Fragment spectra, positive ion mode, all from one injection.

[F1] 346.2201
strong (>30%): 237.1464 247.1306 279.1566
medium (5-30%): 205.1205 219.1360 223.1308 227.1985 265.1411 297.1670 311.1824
C17H32NO6+; most likely C17H28O6 as [M+NH4]+. No structure assigned. Estimated probability 0.98. Observed at 8.1 min.
Peak assignments: 219.1360: C14H19O2+; 227.1985: C14H27O2+; 237.1464: C14H21O3+; 247.1306: C15H19O3+; 265.1411: C15H21O4+; 279.1566: C16H23O4+; 297.1670: C16H25O5+; 311.1824: C17H27O5+

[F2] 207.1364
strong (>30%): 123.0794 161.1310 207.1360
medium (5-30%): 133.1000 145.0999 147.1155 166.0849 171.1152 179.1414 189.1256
Ion formula C13H19O2+; adduct and structure open. Estimated probability 1.00. Observed at 8.1 min.
Peak assignments: 123.0794: C8H11O+; 133.1000: C10H13+; 145.0999: C11H13+; 147.1155: C11H15+; 161.1310: C12H17+; 171.1152: C13H15+; 179.1414: C12H19O+; 189.1256: C13H17O+; 207.1360: precursor

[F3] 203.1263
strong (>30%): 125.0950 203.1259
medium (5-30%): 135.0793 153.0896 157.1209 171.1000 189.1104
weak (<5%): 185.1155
Ion formula C10H19O4+; adduct and structure open. May be an in-source fragment. Estimated probability 1.00. Observed at 8.1 min.
Peak assignments: 125.0950: C8H13O+; 135.0793: C9H11O+; 153.0896: C9H13O2+; 157.1209: C9H17O2+; 171.1000: C9H15O3+; 185.1155: C10H17O3+; 189.1104: C9H17O4+; 203.1259: precursor

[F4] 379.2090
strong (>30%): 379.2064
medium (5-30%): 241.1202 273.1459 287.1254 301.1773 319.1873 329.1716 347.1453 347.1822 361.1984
Ion formula C21H31O6+; adduct and structure open. Estimated probability 0.99. Observed at 8.2 min.
Peak assignments: 273.1459: C17H21O3+; 301.1773: C19H25O3+; 319.1873: C19H27O4+; 329.1716: C20H25O4+; 347.1822: C20H27O5+; 361.1984: C21H29O5+; 379.2064: precursor

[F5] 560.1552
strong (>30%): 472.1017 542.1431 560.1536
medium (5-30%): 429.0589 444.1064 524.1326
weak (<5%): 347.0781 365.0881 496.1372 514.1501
Ion C29H19FN9O3+; neutral C29H18FN9O3, RDBE 25; structure open. Observed at 8.3 min.
Peak assignments: 496.1372: C28H15FN9+; 514.1501: C28H17FN9O+; 524.1326: C29H15FN9O+; 542.1431: C29H17FN9O2+; 560.1536: precursor

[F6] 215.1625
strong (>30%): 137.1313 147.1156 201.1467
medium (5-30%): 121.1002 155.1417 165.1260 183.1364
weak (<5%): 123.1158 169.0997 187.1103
C12H23O3+; most likely C12H22O3 as [M+H]+. No structure assigned. Estimated probability 0.98. Observed at 8.3 min.
Peak assignments: 121.1002: C9H13+; 137.1313: C10H17+; 147.1156: C11H15+; 155.1417: C10H19O+; 165.1260: C11H17O+; 183.1364: C11H19O2+; 201.1467: C11H21O3+

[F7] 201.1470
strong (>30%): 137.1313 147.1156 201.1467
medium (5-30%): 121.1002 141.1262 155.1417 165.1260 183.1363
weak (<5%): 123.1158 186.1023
Ion formula C11H21O3+; adduct and structure open. Estimated probability 1.00. Observed at 8.3 min.
Peak assignments: 121.1002: C9H13+; 123.1158: C9H15+; 137.1313: C10H17+; 141.1262: C9H17O+; 147.1156: C11H15+; 155.1417: C10H19O+; 165.1260: C11H17O+; 183.1363: C11H19O2+; 201.1467: precursor

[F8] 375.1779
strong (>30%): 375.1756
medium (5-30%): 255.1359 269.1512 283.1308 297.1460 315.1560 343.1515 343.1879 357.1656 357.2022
Ion formula C21H27O6+; adduct and structure open. Estimated probability 1.00. Observed at 8.4 min.
Peak assignments: 255.1359: C17H19O2+; 269.1512: C18H21O2+; 283.1308: C18H19O3+; 297.1460: C19H21O3+; 315.1560: C19H23O4+; 343.1515: C20H23O5+; 357.1656: C21H25O5+; 375.1756: precursor

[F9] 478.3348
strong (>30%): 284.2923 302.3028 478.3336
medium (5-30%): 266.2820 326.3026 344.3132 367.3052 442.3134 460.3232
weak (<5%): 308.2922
C24H48NO8+; most likely C24H47NO8 as [M+H]+. No structure assigned. Estimated probability 0.93. Observed at 8.5 min.
Peak assignments: 266.2820: C18H36N+; 284.2923: C18H38NO+; 302.3028: C18H40NO2+; 308.2922: C20H38NO+; 326.3026: C20H40NO2+; 344.3132: C20H42NO3+; 442.3134: C24H44NO6+; 460.3232: C24H46NO7+; 478.3336: precursor

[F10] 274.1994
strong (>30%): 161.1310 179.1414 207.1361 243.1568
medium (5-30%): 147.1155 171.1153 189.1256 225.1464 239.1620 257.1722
Ion formula C14H28NO4+; adduct and structure open. Estimated probability 1.00. Observed at 8.5 min.
Peak assignments: 147.1155: C11H15+; 161.1310: C12H17+; 171.1153: C13H15+; 179.1414: C12H19O+; 189.1256: C13H17O+; 207.1361: C13H19O2+; 225.1464: C13H21O3+; 239.1620: C14H23O3+; 243.1568: C13H23O4+; 257.1722: C14H25O4+

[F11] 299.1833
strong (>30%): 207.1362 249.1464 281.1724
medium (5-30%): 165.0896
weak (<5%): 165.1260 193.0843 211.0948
Ion formula C16H27O5+; adduct and structure open. Estimated probability 1.00. Observed at 8.5 min.
Peak assignments: 165.0896: C10H13O2+; 207.1362: C13H19O2+; 249.1464: C15H21O3+; 281.1724: C16H25O4+

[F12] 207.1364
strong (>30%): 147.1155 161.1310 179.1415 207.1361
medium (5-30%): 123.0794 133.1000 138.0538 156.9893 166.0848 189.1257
Ion formula C13H19O2+; adduct and structure open. Estimated probability 1.00. Observed at 8.5 min.
Peak assignments: 123.0794: C8H11O+; 133.1000: C10H13+; 147.1155: C11H15+; 161.1310: C12H17+; 179.1415: C12H19O+; 189.1257: C13H17O+; 207.1361: precursor

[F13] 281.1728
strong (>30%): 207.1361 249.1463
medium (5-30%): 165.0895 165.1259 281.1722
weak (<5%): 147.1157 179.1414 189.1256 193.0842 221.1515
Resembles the [M+H]+ spectrum of Methyl jasmonate (CCC=CCC1C(=O)CCC1CC(=O)OC, m/z 225.1485); the precursor differs by +C3H4O. That gives C16H24O4 ([M+H]+). The scaffold is a hypothesis. May be an in-source fragment of F11. Observed at 8.5 min.
Peak assignments: 147.1157: C11H15+; 165.0895: C10H13O2+; 165.1259: C11H17O+; 179.1414: C12H19O+; 189.1256: C13H17O+; 193.0842: C11H13O3+; 207.1361: C13H19O2+; 221.1515: C14H21O2+; 249.1463: C15H21O3+; 281.1722: precursor

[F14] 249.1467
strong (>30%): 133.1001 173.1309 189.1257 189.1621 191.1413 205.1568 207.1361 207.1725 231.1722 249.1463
Ion formula C15H21O3+; adduct and structure open. Estimated probability 1.00. Observed at 8.5 min.
Peak assignments: 133.1001: C10H13+; 173.1309: C13H17+; 189.1257: C13H17O+; 191.1413: C13H19O+; 205.1568: C14H21O+; 207.1361: C13H19O2+; 249.1463: precursor

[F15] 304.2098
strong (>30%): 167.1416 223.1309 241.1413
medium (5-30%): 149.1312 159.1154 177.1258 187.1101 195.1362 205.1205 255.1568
Ion formula C15H30NO5+; adduct and structure open. Estimated probability 1.00. Observed at 8.6 min.
Peak assignments: 149.1312: C11H17+; 159.1154: C12H15+; 167.1416: C11H19O+; 177.1258: C12H17O+; 187.1101: C13H15O+; 195.1362: C12H19O2+; 205.1205: C13H17O2+; 223.1309: C13H19O3+; 241.1413: C13H21O4+; 255.1568: C14H23O4+

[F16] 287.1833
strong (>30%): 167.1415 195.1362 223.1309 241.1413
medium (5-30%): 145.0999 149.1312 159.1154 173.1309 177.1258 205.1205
C15H27O5+; most likely C15H26O5 as [M+H]+. No structure assigned. Estimated probability 0.98. Observed at 8.6 min.
Peak assignments: 145.0999: C11H13+; 149.1312: C11H17+; 159.1154: C12H15+; 167.1415: C11H19O+; 173.1309: C13H17+; 177.1258: C12H17O+; 195.1362: C12H19O2+; 205.1205: C13H17O2+; 223.1309: C13H19O3+; 241.1413: C13H21O4+

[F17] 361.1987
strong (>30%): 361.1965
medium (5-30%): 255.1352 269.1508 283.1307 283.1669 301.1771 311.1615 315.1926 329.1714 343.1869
Ion formula C21H29O5+; adduct and structure open. Estimated probability 1.00. Observed at 8.7 min.
Peak assignments: 255.1352: C17H19O2+; 269.1508: C18H21O2+; 283.1307: C18H19O3+; 283.1669: C19H23O2+; 301.1771: C19H25O3+; 311.1615: C20H23O3+; 315.1926: C20H27O3+; 329.1714: C20H25O4+; 343.1869: C21H27O4+; 361.1965: precursor

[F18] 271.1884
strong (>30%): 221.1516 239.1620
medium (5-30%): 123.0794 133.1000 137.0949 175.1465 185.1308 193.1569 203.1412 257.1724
C15H27O4+; most likely C15H26O4 as [M+H]+. No structure assigned. Estimated probability 0.99. Observed at 8.7 min.
Peak assignments: 123.0794: C8H11O+; 133.1000: C10H13+; 137.0949: C9H13O+; 175.1465: C13H19+; 185.1308: C14H17+; 193.1569: C13H21O+; 203.1412: C14H19O+; 221.1516: C14H21O2+; 239.1620: C14H23O3+; 257.1724: C14H25O4+

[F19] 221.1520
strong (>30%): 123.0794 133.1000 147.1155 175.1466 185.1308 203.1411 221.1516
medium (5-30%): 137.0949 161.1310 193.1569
Ion formula C14H21O2+; adduct and structure open. Estimated probability 1.00. Co-elutes with F18, which gives this ion as a fragment: possibly formed in the source. Observed at 8.7 min.
Peak assignments: 123.0794: C8H11O+; 133.1000: C10H13+; 137.0949: C9H13O+; 147.1155: C11H15+; 161.1310: C12H17+; 175.1466: C13H19+; 185.1308: C14H17+; 193.1569: C13H21O+; 203.1411: C14H19O+; 221.1516: precursor

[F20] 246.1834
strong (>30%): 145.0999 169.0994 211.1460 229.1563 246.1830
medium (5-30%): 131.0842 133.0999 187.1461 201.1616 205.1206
Ion formula C16H24NO+; adduct and structure open. Estimated probability 0.99. Observed at 8.8 min.
Peak assignments: 131.0842: C10H11+; 133.0999: C10H13+; 145.0999: C11H13+; 169.0994: C13H13+; 187.1461: C14H19+; 201.1616: C15H21+; 211.1460: C16H19+; 229.1563: C16H21O+; 246.1830: precursor

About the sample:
Mass spectrometer: Orbitrap Fusion
Study design: Interlaboratory comparison of LC-MS profiling of marine dissolved organic matter and algal extracts. Samples include algal extract alone, a marine DOM matrix, and mixtures of algal extract with the matrix at different proportions.
Preparation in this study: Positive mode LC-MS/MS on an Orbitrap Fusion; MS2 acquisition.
Method: positive mode, MS2, Orbitrap Fusion
Project: DOM Interlab-LCMS 2021 - lab20
